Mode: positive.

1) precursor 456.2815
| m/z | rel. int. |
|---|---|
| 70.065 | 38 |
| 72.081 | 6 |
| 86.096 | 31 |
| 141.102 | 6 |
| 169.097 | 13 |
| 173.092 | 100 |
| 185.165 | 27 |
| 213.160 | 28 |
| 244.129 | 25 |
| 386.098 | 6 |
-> Likely formula C21H37N5O6 ([M+H]+, ion C21H38N5O6+). Likely class: Polypeptides. Observed at 1.8 min.
Peak assignments: m/z 70.065 C4H8N+; m/z 72.081 C4H10N+; m/z 86.096 C5H12N+; m/z 141.102 C7H13N2O+; m/z 169.097 C8H13N2O2+; m/z 173.092 C7H13N2O3+; m/z 185.165 C10H21N2O+; m/z 213.160 C11H21N2O2+; m/z 244.129 C10H18N3O4+

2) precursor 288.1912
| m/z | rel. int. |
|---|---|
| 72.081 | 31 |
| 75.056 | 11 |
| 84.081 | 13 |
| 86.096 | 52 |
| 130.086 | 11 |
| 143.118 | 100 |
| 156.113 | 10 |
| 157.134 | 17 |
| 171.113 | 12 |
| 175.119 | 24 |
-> Likely formula C13H25N3O4 ([M+H]+, ion C13H26N3O4+). Observed at 1.8 min.
Peak assignments: m/z 72.081 C4H10N+; m/z 75.056 C2H7N2O+; m/z 84.081 C5H10N+; m/z 86.096 C5H12N+; m/z 130.086 C6H12NO2+; m/z 143.118 C7H15N2O+; m/z 156.113 C7H14N3O+; m/z 157.134 C8H17N2O+; m/z 171.113 C8H15N2O2+
Chance of each structure for C13H25N3O4 [M+H]+: Gly-Ile-Val, CCC(C)C(NC(=O)CN)C(=O)NC(C(=O)O)C(C)C, p=30%; Gly-Leu-Val, CC(C)CC(NC(=O)CN)C(=O)NC(C(=O)O)C(C)C, p=8%; not listed, p=62%

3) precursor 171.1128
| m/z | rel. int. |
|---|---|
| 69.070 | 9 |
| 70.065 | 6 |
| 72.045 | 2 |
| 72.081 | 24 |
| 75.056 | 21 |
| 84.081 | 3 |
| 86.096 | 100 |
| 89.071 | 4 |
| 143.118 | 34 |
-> The ion is C8H15N2O2+. Observed at 1.8 min.
Peak assignments: m/z 69.070 C5H9+; m/z 70.065 C4H8N+; m/z 72.081 C4H10N+ loss of C4H5NO2; m/z 75.056 C2H7N2O+ loss of C6H8O; m/z 86.096 C5H12N+ loss of C3H3NO2; m/z 89.071 C3H9N2O+ loss of C5H6O; m/z 143.118 C7H15N2O+ loss of CO

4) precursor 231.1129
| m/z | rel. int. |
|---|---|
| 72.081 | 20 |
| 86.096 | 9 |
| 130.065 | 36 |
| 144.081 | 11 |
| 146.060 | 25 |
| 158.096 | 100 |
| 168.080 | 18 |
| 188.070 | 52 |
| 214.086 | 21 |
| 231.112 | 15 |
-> [M+H]+ of Tetrahydroharman-3-carboxylic acid (C13H14N2O2); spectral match. CC1NC(C(=O)O)Cc2c1[nH]c1ccccc21 A positional isomer or stereoisomer could give the same spectrum. Observed at 1.8 min.
Peak assignments: m/z 130.065 C9H8N+ indolylmethyl (quinolinium); m/z 144.081 C10H10N+ loss of C3H5NO2; m/z 146.060 C9H8NO+ loss of C4H7NO; m/z 158.096 C11H12N+ loss of C2H3NO2; m/z 168.080 C12H10N+ loss of CH5NO2; m/z 188.070 C11H10NO2+ loss of C2H5N; m/z 214.086 C13H12NO2+ loss of NH3; m/z 231.112 C13H15N2O2+ precursor

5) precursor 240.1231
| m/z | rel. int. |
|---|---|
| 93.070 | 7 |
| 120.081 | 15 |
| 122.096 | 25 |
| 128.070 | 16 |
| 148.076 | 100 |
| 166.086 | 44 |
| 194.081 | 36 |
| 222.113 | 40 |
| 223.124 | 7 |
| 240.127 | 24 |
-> Likely formula C12H17NO4 ([M+H]+, ion C12H18NO4+). Observed at 1.8 min.
Peak assignments: m/z 93.070 C7H9+; m/z 120.081 C8H10N+; m/z 122.096 C8H12N+; m/z 128.070 C6H10NO2+; m/z 148.076 C9H10NO+ loss of C3H8O3; m/z 166.086 C9H12NO2+ loss of C3H6O2; m/z 194.081 C10H12NO3+ loss of C2H6O; m/z 222.113 C12H16NO3+ loss of H2O

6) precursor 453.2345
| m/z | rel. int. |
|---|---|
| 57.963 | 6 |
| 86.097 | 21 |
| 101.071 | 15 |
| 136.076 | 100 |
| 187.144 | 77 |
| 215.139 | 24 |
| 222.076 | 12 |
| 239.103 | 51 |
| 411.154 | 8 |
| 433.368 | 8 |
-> Likely formula C21H32N4O7 ([M+H]+, ion C21H33N4O7+). Observed at 1.9 min.
Peak assignments: m/z 86.097 C5H12N+; m/z 101.071 C4H9N2O+; m/z 136.076 C8H10NO+; m/z 187.144 C9H19N2O2+; m/z 215.139 C10H19N2O3+; m/z 222.076 C11H12NO4+; m/z 239.103 C11H15N2O4+

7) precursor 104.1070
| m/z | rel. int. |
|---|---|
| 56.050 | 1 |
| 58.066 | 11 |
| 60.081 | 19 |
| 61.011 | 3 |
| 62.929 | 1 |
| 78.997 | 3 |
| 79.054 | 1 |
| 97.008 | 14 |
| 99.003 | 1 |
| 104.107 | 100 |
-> The ion is C5H14NO+. Likely class: Organonitrogen compounds. Possibly formed in the source. Observed at 1.9 min.
Peak assignments: m/z 56.050 C3H6N+ loss of C2H8O; m/z 58.066 C3H8N+ loss of C2H6O; m/z 60.081 C3H10N+ loss of C2H4O; m/z 104.107 C5H14NO+ precursor

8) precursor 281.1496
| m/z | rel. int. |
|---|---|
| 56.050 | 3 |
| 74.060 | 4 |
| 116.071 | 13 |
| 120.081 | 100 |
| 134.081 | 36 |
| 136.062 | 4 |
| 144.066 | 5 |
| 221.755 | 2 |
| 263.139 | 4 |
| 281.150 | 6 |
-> Likely formula C14H20N2O4 ([M+H]+, ion C14H21N2O4+). Observed at 1.9 min.
Peak assignments: m/z 74.060 C3H8NO+; m/z 116.071 C5H10NO2+; m/z 120.081 C8H10N+; m/z 134.081 C5H12NO3+; m/z 144.066 C6H10NO3+; m/z 281.150 C14H21N2O4+ precursor
Chance of each structure for C14H20N2O4 [M+H]+: COC(=O)C(NC(=O)C(N)Cc1ccccc1)C(C)O (in silico), p=21%; not listed, p=79%

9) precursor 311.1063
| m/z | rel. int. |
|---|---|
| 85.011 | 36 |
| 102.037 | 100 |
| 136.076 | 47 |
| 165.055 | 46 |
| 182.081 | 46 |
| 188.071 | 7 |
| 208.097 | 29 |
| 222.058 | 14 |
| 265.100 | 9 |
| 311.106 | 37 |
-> Likely formula C14H18N2O4S ([M+H]+, ion C14H19N2O4S+). Likely class: Carboxylic acids and derivatives. Observed at 1.9 min.
Peak assignments: m/z 85.011 C4H5S+; m/z 102.037 C4H8NS+; m/z 136.076 C8H10NO+; m/z 165.055 C9H9O3+; m/z 182.081 C9H12NO3+; m/z 188.071 C11H10NO2+; m/z 208.097 C11H14NO3+; m/z 222.058 C11H12NO2S+ loss of C3H7NO2; m/z 265.100 C13H17N2O2S+ loss of CH2O2; m/z 311.106 C14H19N2O4S+ precursor

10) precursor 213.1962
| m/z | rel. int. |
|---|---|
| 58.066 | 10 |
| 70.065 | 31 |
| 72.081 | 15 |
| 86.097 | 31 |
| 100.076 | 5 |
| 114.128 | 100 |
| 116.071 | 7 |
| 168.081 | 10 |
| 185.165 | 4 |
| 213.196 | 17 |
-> The ion is C12H25N2O+. Observed at 1.9 min.
Peak assignments: m/z 58.066 C3H8N+; m/z 70.065 C4H8N+; m/z 72.081 C4H10N+; m/z 86.097 C5H12N+; m/z 100.076 C5H10NO+; m/z 114.128 C7H16N+ loss of C5H9NO; m/z 213.196 C12H25N2O+ precursor

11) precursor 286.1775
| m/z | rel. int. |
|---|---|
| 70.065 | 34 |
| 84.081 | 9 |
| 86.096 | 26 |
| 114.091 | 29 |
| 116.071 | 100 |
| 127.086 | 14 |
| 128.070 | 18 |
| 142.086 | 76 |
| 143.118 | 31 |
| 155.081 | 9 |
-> Likely formula C13H23N3O4 ([M+H]+, ion C13H24N3O4+). Observed at 1.9 min.
Peak assignments: m/z 70.065 C4H8N+; m/z 84.081 C5H10N+; m/z 86.096 C5H12N+; m/z 114.091 C6H12NO+; m/z 116.071 C5H10NO2+; m/z 127.086 C6H11N2O+; m/z 128.070 C6H10NO2+; m/z 142.086 C7H12NO2+; m/z 143.118 C7H15N2O+; m/z 155.081 C7H11N2O2+
Chance of each structure for C13H23N3O4 [M+H]+: Gly-Ile-Pro, CCC(C)C(NC(=O)CN)C(=O)N1CCCC1C(=O)O, p=46%; Gly-Leu-Pro, CC(C)CC(NC(=O)CN)C(=O)N1CCCC1C(=O)O, p=4%; not listed, p=50%

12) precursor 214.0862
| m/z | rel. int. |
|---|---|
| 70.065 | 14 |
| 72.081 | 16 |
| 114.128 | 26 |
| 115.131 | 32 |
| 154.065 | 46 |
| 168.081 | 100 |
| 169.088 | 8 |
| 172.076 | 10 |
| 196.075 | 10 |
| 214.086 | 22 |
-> The ion is C13H12NO2+. Observed at 2.0 min.
Peak assignments: m/z 154.065 C11H8N+ loss of C2H4O2; m/z 168.081 C12H10N+ loss of CH2O2; m/z 172.076 C11H10NO+ loss of C2H2O; m/z 196.075 C13H10NO+ loss of H2O; m/z 214.086 C13H12NO2+ precursor

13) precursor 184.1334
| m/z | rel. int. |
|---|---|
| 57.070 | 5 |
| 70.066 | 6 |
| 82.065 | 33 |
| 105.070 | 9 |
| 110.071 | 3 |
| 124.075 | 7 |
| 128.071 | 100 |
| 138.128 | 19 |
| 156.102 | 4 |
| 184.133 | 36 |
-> Likely formula C10H17NO2 ([M+H]+, ion C10H18NO2+). Observed at 2.0 min.
Peak assignments: m/z 57.070 C4H9+; m/z 70.066 C4H8N+; m/z 82.065 C5H8N+; m/z 105.070 C8H9+ loss of C2H9NO2; m/z 124.075 C7H10NO+ loss of C3H8O; m/z 128.071 C6H10NO2+ loss of C4H8; m/z 138.128 C9H16N+ loss of CH2O2; m/z 184.133 C10H18NO2+ precursor
Chance of each structure for C10H17NO2 [M+H]+: 2-(but-3-ynylamino)-4-methylpentanoic acid, C#CCCNC(CC(C)C)C(=O)O, p=14%; not listed, p=86%

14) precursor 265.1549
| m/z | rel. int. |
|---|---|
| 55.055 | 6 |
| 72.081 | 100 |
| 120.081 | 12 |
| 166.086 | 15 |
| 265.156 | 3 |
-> [M+H]+, C14H20N2O3, CC(C)C(N)C(=O)NC(Cc1ccccc1)C(=O)O, Valylphenylalanine [level 2]. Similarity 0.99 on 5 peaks. Observed at 2.0 min.
Peak assignments: m/z 55.055 C4H7+; m/z 72.081 C4H10N+ valine immonium; m/z 120.081 C8H10N+ phenylalanine immonium; m/z 166.086 C9H12NO2+ from *NC(Cc1ccccc1)C(=O)O; m/z 265.156 C14H21N2O3+ precursor

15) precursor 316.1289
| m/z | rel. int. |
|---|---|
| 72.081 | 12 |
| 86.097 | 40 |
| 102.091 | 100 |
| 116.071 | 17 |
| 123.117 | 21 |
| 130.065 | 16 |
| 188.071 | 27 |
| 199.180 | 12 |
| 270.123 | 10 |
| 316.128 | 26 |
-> Best ion formula, uncertain: C16H18N3O4+. Observed at 2.0 min.
Peak assignments: m/z 72.081 C4H10N+; m/z 86.097 C5H12N+; m/z 102.091 C5H12NO+; m/z 116.071 C5H10NO2+; m/z 130.065 C9H8N+; m/z 188.071 C11H10NO2+; m/z 270.123 C15H16N3O2+ loss of CH2O2; m/z 316.128 C16H18N3O4+ precursor
Chance of each structure for C16H17N3O4 [M+H]+: PyroGlu-Trp, O=C1CCC(C(=O)NC(Cc2c[nH]c3ccccc23)C(=O)O)N1, p=41%; not listed, p=59%

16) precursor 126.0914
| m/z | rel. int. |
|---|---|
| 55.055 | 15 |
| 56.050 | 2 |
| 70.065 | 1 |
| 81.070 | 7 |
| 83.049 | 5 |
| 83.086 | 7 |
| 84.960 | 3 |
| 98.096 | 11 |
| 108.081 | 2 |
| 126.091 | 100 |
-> The ion is C7H12NO+. Observed at 2.0 min.
Peak assignments: m/z 55.055 C4H7+ loss of C3H5NO; m/z 56.050 C3H6N+ loss of C4H6O; m/z 70.065 C4H8N+ loss of C3H4O; m/z 81.070 C6H9+ loss of CH3NO; m/z 83.049 C5H7O+ loss of C2H5N; m/z 83.086 C6H11+ loss of HNCO; m/z 98.096 C6H12N+ loss of CO; m/z 108.081 C7H10N+ loss of H2O; m/z 126.091 C7H12NO+ precursor

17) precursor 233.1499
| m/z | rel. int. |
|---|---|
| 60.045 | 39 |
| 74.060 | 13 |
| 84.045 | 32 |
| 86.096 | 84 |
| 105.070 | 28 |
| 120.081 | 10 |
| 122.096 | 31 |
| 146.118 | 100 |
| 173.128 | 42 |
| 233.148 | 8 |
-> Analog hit: Ser-Ile | CCC(C)C(NC(=O)C(N)CO)C(=O)O | [M+H]+ | delta +14.0157 | +CH2. Formula C10H20N2O4, [M+H]+. Most simply one more CH2 (methylated form or homolog), position undetermined. The link is tentative. Observed at 2.0 min.
Peak assignments: m/z 60.045 C2H6NO+; m/z 74.060 C3H8NO+; m/z 84.045 C4H6NO+; m/z 86.096 C5H12N+; m/z 105.070 C8H9+; m/z 146.118 C7H16NO2+ loss of C3H5NO2; m/z 173.128 C8H17N2O2+ loss of C2H4O2; m/z 233.148 C10H21N2O4+ precursor

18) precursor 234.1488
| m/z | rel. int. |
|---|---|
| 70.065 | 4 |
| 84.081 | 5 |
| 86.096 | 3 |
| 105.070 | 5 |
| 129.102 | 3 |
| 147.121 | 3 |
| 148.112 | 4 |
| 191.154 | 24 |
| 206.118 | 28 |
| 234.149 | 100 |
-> The ion is C14H20NO2+. Observed at 2.0 min.
Peak assignments: m/z 70.065 C4H8N+; m/z 84.081 C5H10N+; m/z 86.096 C5H12N+; m/z 105.070 C8H9+; m/z 148.112 C10H14N+ loss of C4H6O2; m/z 206.118 C12H16NO2+ loss of C2H4; m/z 234.149 C14H20NO2+ precursor

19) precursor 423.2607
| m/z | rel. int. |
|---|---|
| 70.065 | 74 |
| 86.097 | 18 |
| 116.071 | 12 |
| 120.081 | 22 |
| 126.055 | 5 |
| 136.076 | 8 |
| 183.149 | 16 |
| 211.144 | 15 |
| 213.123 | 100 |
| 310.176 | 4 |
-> Likely formula C21H34N4O5 ([M+H]+, ion C21H35N4O5+). Observed at 2.0 min.
Peak assignments: m/z 70.065 C4H8N+; m/z 86.097 C5H12N+; m/z 116.071 C5H10NO2+; m/z 120.081 C8H10N+; m/z 126.055 C6H8NO2+; m/z 136.076 C8H10NO+; m/z 183.149 C10H19N2O+; m/z 211.144 C11H19N2O2+; m/z 213.123 C10H17N2O3+; m/z 310.176 C15H24N3O4+
Chance of each structure for C21H34N4O5 [M+H]+: CC(C)CC(NC(=O)C1CCCN1)C(=O)N1CCCC1C(=O)N1CCCC1C(=O)O (in silico), p=7%; CCC(C)C(NC(=O)C1CCCN1)C(=O)N1CCCC1C(=O)N1CCCC1C(=O)O (in silico), p=6%; not listed, p=87%

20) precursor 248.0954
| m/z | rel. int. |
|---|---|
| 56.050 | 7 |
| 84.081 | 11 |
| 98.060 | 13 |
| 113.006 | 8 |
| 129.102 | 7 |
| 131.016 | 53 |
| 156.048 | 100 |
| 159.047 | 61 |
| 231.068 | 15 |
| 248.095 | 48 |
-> Best ion formula, uncertain: C10H18NO4S+. Observed at 2.0 min.
Peak assignments: m/z 56.050 C3H6N+; m/z 84.081 C5H10N+; m/z 98.060 C5H8NO+; m/z 113.006 C5H5OS+; m/z 131.016 C5H7O2S+; m/z 156.048 C7H10NOS+ loss of C3H8O3; m/z 159.047 C7H11O2S+ loss of C3H7NO2; m/z 231.068 C10H15O4S+ loss of NH3; m/z 248.095 C10H18NO4S+ precursor

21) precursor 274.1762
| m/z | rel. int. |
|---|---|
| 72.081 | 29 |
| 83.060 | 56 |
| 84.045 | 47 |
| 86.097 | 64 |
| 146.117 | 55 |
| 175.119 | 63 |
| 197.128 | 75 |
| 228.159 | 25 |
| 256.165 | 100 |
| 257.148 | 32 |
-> Likely formula C12H23N3O4 ([M+H]+, ion C12H24N3O4+). Likely class: Carboxylic acids and derivatives. Observed at 2.1 min.
Peak assignments: m/z 72.081 C4H10N+; m/z 83.060 C4H7N2+; m/z 84.045 C4H6NO+; m/z 86.097 C5H12N+; m/z 146.117 C7H16NO2+; m/z 197.128 C10H17N2O2+ loss of C2H7NO2; m/z 256.165 C12H22N3O3+ loss of H2O
Chance of each structure for C12H23N3O4 [M+H]+: COC(=O)C(CC(C)C)NC(=O)C(N)CCC(N)=O (in silico), p=18%; not listed, p=82%

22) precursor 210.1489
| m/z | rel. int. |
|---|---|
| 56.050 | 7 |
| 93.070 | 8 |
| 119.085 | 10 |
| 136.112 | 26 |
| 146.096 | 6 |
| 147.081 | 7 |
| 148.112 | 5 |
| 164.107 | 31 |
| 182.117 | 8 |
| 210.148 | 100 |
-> The ion is C12H20NO2+. Observed at 2.1 min.
Peak assignments: m/z 56.050 C3H6N+; m/z 93.070 C7H9+; m/z 119.085 C9H11+ loss of C3H9NO2; m/z 136.112 C9H14N+ loss of C3H6O2; m/z 146.096 C10H12N+ loss of C2H8O2; m/z 147.081 C10H11O+ loss of C2H9NO; m/z 148.112 C10H14N+ loss of C2H6O2; m/z 164.107 C10H14NO+ loss of C2H6O; m/z 182.117 C10H16NO2+ loss of C2H4; m/z 210.148 C12H20NO2+ precursor

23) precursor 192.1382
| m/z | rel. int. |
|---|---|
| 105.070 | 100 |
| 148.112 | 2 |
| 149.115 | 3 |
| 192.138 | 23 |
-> The ion is C12H18NO+. Observed at 2.1 min.
Peak assignments: m/z 105.070 C8H9+ loss of C4H9NO; m/z 192.138 C12H18NO+ precursor

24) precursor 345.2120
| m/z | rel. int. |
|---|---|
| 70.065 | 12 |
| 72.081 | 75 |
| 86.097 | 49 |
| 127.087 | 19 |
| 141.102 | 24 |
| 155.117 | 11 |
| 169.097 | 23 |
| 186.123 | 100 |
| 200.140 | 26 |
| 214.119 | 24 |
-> Likely formula C15H28N4O5 ([M+H]+, ion C15H29N4O5+). Observed at 2.1 min.
Peak assignments: m/z 70.065 C4H8N+; m/z 72.081 C4H10N+; m/z 86.097 C5H12N+; m/z 127.087 C6H11N2O+; m/z 141.102 C7H13N2O+; m/z 155.117 C8H15N2O+; m/z 169.097 C8H13N2O2+; m/z 186.123 C8H16N3O2+; m/z 200.140 C9H18N3O2+; m/z 214.119 C9H16N3O3+
Chance of each structure for C15H28N4O5 [M+H]+: Asn-Val-Ile, CCC(C)C(NC(=O)C(NC(=O)C(N)CC(N)=O)C(C)C)C(=O)O, p=11%; Asn-Val-Leu, CC(C)CC(NC(=O)C(NC(=O)C(N)CC(N)=O)C(C)C)C(=O)O, p=5%; not listed, p=84%

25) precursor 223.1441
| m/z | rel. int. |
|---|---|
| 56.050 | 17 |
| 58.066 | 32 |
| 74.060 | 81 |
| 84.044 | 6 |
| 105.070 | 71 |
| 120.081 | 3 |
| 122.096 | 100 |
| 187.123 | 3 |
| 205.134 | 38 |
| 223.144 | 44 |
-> The ion is C12H19N2O2+. Likely class: Carboxylic acids and derivatives. Observed at 2.1 min.
Peak assignments: m/z 56.050 C3H6N+; m/z 58.066 C3H8N+; m/z 74.060 C3H8NO+; m/z 84.044 C4H6NO+; m/z 105.070 C8H9+; m/z 122.096 C8H12N+; m/z 205.134 C12H17N2O+ loss of H2O; m/z 223.144 C12H19N2O2+ precursor

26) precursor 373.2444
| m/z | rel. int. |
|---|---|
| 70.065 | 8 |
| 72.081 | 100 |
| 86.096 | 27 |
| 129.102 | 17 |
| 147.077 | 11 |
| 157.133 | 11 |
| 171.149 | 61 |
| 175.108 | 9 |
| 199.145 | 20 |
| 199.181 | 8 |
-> Likely formula C17H32N4O5 ([M+H]+, ion C17H33N4O5+). Observed at 2.1 min.
Peak assignments: m/z 70.065 C4H8N+; m/z 72.081 C4H10N+; m/z 86.096 C5H12N+; m/z 129.102 C6H13N2O+; m/z 147.077 C5H11N2O3+; m/z 157.133 C8H17N2O+; m/z 171.149 C9H19N2O+; m/z 175.108 C7H15N2O3+; m/z 199.145 C10H19N2O2+; m/z 199.181 C11H23N2O+

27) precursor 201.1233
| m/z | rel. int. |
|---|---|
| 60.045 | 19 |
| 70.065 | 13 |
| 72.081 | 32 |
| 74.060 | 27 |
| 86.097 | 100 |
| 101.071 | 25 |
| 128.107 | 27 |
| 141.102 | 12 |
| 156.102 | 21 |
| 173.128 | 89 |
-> The ion is C9H17N2O3+. Likely class: Carboxylic acids and derivatives. Observed at 2.1 min.
Peak assignments: m/z 60.045 C2H6NO+; m/z 70.065 C4H8N+; m/z 72.081 C4H10N+; m/z 74.060 C3H8NO+; m/z 86.097 C5H12N+; m/z 101.071 C4H9N2O+; m/z 128.107 C7H14NO+ loss of C2H3NO2; m/z 141.102 C7H13N2O+ loss of C2H4O2; m/z 156.102 C8H14NO2+ loss of CH3NO; m/z 173.128 C8H17N2O2+ loss of CO

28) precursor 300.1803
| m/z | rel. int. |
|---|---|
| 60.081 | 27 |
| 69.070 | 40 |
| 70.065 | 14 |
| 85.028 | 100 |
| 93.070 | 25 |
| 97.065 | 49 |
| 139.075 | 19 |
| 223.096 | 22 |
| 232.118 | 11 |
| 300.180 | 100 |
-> Fragments are those of a acylcarnitine. Mass fits CAR 8:2;O, C15H25NO5, as [M+H]+. Observed at 2.1 min.
Peak assignments: m/z 60.081 C3H10N+; m/z 69.070 C5H9+; m/z 70.065 C4H8N+; m/z 85.028 C4H5O2+; m/z 93.070 C7H9+; m/z 97.065 C6H9O+; m/z 139.075 C8H11O2+; m/z 223.096 C12H15O4+ loss of C3H11NO; m/z 232.118 C10H18NO5+ loss of C5H8; m/z 300.180 C15H26NO5+ precursor

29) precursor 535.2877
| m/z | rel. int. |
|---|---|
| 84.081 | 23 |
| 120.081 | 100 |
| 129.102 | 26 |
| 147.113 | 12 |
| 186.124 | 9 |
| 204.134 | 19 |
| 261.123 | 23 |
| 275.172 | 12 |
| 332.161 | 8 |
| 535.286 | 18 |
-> Likely formula C25H38N6O7 ([M+H]+, ion C25H39N6O7+). Likely class: Polypeptides. Observed at 2.2 min.
Peak assignments: m/z 84.081 C5H10N+; m/z 120.081 C8H10N+; m/z 129.102 C6H13N2O+; m/z 147.113 C6H15N2O2+; m/z 186.124 C8H16N3O2+; m/z 204.134 C8H18N3O3+; m/z 261.123 C14H17N2O3+; m/z 275.172 C11H23N4O4+; m/z 332.161 C17H22N3O4+; m/z 535.286 C25H39N6O7+ precursor
Chance of each structure for C25H38N6O7 [M+H]+: CC(=O)NC(C)C(=O)NC(Cc1ccccc1)C(=O)NC(C)C(=O)NCC(=O)NC(CCCCN)C(=O)O (in silico), p=20%; not listed, p=80%

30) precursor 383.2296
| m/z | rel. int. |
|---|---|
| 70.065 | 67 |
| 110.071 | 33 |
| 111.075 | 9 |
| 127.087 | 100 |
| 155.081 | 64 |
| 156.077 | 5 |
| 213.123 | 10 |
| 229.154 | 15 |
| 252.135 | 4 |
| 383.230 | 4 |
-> Likely formula C18H30N4O5 ([M+H]+, ion C18H31N4O5+). Observed at 2.2 min.
Peak assignments: m/z 70.065 C4H8N+; m/z 110.071 C5H8N3+; m/z 127.087 C6H11N2O+; m/z 155.081 C7H11N2O2+; m/z 156.077 C6H10N3O2+; m/z 213.123 C10H17N2O3+; m/z 229.154 C11H21N2O3+; m/z 383.230 C18H31N4O5+ precursor
Chance of each structure for C18H30N4O5 [M+H]+: CC(C)CC(NC(=O)C1CCCN1C(=O)C1CCCN1C(=O)CN)C(=O)O (in silico), p=10%; CCC(C)C(NC(=O)C1CCCN1C(=O)C1CCCN1C(=O)CN)C(=O)O (in silico), p=6%; not listed, p=84%

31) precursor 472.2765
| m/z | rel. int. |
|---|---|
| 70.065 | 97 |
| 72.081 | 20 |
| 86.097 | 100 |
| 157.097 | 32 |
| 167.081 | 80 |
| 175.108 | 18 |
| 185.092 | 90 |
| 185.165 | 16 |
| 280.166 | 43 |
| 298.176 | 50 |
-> Likely formula C21H37N5O7 ([M+H]+, ion C21H38N5O7+). Observed at 2.2 min.
Peak assignments: m/z 70.065 C4H8N+; m/z 72.081 C4H10N+; m/z 86.097 C5H12N+; m/z 157.097 C7H13N2O2+; m/z 167.081 C8H11N2O2+; m/z 175.108 C7H15N2O3+; m/z 185.092 C8H13N2O3+; m/z 185.165 C10H21N2O+; m/z 280.166 C14H22N3O3+; m/z 298.176 C14H24N3O4+
Chance of each structure for C21H37N5O7 [M+H]+: CCC(C)C(NC(=O)C(CO)NC(=O)C1CCCN1)C(=O)NC(C(=O)NCC(=O)O)C(C)C (in silico), p=10%; CC(C)CC(NC(=O)C(CO)NC(=O)C1CCCN1)C(=O)NC(C(=O)NCC(=O)O)C(C)C (in silico), p=3%; not listed, p=87%

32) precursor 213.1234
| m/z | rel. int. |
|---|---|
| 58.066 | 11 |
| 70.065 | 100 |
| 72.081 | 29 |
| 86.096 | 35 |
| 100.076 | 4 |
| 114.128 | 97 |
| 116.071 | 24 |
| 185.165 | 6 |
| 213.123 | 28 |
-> Likely formula C10H16N2O3 ([M+H]+, ion C10H17N2O3+). Observed at 2.2 min.
Peak assignments: m/z 58.066 C3H8N+; m/z 70.065 C4H8N+; m/z 72.081 C4H10N+; m/z 86.096 C5H12N+; m/z 114.128 C7H16N+ loss of C3HNO3; m/z 116.071 C5H10NO2+ loss of C5H7NO; m/z 213.123 C10H17N2O3+ precursor
Chance of each structure for C10H16N2O3 [M+H]+: Pro-Pro, O=C(O)C1CCCN1C(=O)C1CCCN1, p=41%; not listed, p=59%

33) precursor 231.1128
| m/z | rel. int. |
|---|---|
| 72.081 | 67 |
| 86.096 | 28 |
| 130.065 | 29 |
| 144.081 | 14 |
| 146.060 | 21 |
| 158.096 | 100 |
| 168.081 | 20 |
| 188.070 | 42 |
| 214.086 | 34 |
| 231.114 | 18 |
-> Tentative: Tetrahydroharman-3-carboxylic acid (C13H14N2O2, [M+H]+), C1(C(=O)O)Cc2c([nH]c3ccccc23)C(C)N1, or a close isomer. Observed at 2.2 min.
Peak assignments: m/z 130.065 C9H8N+; m/z 144.081 C10H10N+ loss of C3H5NO2; m/z 146.060 C9H8NO+ loss of C4H7NO; m/z 158.096 C11H12N+ loss of C2H3NO2; m/z 168.081 C12H10N+ loss of CH5NO2; m/z 188.070 C11H10NO2+ loss of C2H5N; m/z 214.086 C13H12NO2+ loss of NH3; m/z 231.114 C13H15N2O2+ precursor

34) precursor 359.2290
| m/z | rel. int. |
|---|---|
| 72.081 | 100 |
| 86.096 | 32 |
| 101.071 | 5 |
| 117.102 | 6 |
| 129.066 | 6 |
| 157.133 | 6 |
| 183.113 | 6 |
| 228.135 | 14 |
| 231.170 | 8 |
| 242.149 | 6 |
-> Likely formula C16H30N4O5 ([M+H]+, ion C16H31N4O5+). Observed at 2.3 min.
Peak assignments: m/z 72.081 C4H10N+; m/z 86.096 C5H12N+; m/z 101.071 C4H9N2O+; m/z 117.102 C5H13N2O+; m/z 129.066 C5H9N2O2+; m/z 157.133 C8H17N2O+; m/z 183.113 C9H15N2O2+; m/z 228.135 C10H18N3O3+; m/z 231.170 C11H23N2O3+; m/z 242.149 C11H20N3O3+

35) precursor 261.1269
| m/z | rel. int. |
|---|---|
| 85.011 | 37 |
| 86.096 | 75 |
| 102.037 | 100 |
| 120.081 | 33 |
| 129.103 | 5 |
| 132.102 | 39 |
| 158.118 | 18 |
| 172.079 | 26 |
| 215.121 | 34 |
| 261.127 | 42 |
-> Likely formula C11H20N2O3S ([M+H]+, ion C11H21N2O3S+). Observed at 2.3 min.
Peak assignments: m/z 85.011 C4H5S+; m/z 86.096 C5H12N+; m/z 102.037 C4H8NS+; m/z 120.081 C8H10N+; m/z 129.103 C6H13N2O+; m/z 132.102 C6H14NO2+; m/z 158.118 C8H16NO2+; m/z 172.079 C8H14NOS+ loss of C3H7NO2; m/z 215.121 C10H19N2OS+ loss of CH2O2; m/z 261.127 C11H21N2O3S+ precursor

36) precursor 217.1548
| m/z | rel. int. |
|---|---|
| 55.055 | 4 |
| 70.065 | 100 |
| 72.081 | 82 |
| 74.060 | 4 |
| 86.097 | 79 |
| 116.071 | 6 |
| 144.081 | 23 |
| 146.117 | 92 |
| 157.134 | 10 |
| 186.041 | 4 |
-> Likely formula C10H20N2O3 ([M+H]+, ion C10H21N2O3+). Likely class: Carboxylic acids and derivatives. Observed at 2.3 min.
Peak assignments: m/z 70.065 C4H8N+; m/z 72.081 C4H10N+; m/z 86.097 C5H12N+; m/z 116.071 C5H10NO2+; m/z 146.117 C7H16NO2+ loss of C3H5NO; m/z 157.134 C8H17N2O+ loss of C2H4O2

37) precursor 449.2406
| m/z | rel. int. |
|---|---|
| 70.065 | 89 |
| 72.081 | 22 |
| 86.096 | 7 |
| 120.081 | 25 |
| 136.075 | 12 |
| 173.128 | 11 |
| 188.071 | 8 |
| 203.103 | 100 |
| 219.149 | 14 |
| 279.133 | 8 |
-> Likely formula C22H32N4O6 ([M+H]+, ion C22H33N4O6+). Likely class: Polypeptides. Observed at 2.3 min.
Peak assignments: m/z 70.065 C4H8N+; m/z 72.081 C4H10N+; m/z 86.096 C5H12N+; m/z 120.081 C8H10N+; m/z 136.075 C8H10NO+; m/z 173.128 C8H17N2O2+; m/z 188.071 C11H10NO2+; m/z 203.103 C8H15N2O4+; m/z 219.149 C13H19N2O+; m/z 279.133 C14H19N2O4+
Chance of each structure for C22H32N4O6 [M+H]+: CC(C)C(N)C(=O)NC(Cc1ccccc1)C(=O)N1CCCC1C(=O)NC(CO)C(=O)O (in silico), p=21%; not listed, p=79%

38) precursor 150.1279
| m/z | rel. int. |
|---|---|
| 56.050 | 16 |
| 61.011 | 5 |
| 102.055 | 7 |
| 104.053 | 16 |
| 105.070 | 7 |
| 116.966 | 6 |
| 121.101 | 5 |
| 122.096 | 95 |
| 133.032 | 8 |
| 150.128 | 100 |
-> The ion is C10H16N+. Observed at 2.3 min.
Peak assignments: m/z 56.050 C3H6N+ loss of C7H10; m/z 105.070 C8H9+ loss of C2H7N; m/z 121.101 C9H13+ loss of CH3N; m/z 122.096 C8H12N+ loss of C2H4; m/z 150.128 C10H16N+ precursor

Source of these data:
Source given for the study: environmental samples
Mass spectrometer: Q Exactive
Sample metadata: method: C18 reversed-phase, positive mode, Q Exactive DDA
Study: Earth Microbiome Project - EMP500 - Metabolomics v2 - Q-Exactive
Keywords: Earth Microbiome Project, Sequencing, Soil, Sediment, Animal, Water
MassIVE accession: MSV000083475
